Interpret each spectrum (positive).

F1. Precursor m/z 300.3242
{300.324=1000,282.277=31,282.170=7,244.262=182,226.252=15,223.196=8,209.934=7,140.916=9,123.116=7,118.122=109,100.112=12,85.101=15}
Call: Fragment formulas: 244.262 C15H34NO+, 226.252 C15H32N+, 118.122 C6H16NO+, 85.101 C6H13+. The ion is C19H42NO+. (p = 0.98). Retention 600 s.

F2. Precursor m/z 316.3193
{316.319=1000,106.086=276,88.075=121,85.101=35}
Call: The ion is C19H42NO2+. (p = 1.00). Retention 590 s.

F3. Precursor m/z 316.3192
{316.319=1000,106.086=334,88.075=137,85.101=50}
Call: The ion is C19H42NO2+. (p = 1.00). Retention 584 s.

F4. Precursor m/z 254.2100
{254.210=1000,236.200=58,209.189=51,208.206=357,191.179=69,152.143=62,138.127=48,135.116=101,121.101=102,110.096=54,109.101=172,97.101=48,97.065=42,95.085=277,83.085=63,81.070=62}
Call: Peaks explained: 208.206 C14H26N+, 121.101 C9H13+, 109.101 C8H13+, 95.085 C7H11+. The ion is C15H28NO2+. (p = 0.99). Retention 598 s.

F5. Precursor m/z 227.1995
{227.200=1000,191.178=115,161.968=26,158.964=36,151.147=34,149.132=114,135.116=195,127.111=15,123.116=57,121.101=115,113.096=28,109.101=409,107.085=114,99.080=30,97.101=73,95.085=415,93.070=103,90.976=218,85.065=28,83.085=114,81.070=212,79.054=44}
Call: Main product ions: 109.101 C8H13+, 95.085 C7H11+. Likely formula C14H26O2 ([M+H]+, ion C14H27O2+). (p = 0.98). Retention 597 s.

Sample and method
Source given for the study: environmental samples
MS platform: Q Exactive
Preparation in this study: Soil water solid phase extraction (PPL), eluted with methanol; reverse phase C18 LC-MS/MS, Q Exactive, positive electrospray.
Extract: solid phase extraction (PPL), methanol
Method: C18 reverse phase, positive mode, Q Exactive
Material: soil dissolved organic matter
Title: Soil DOM
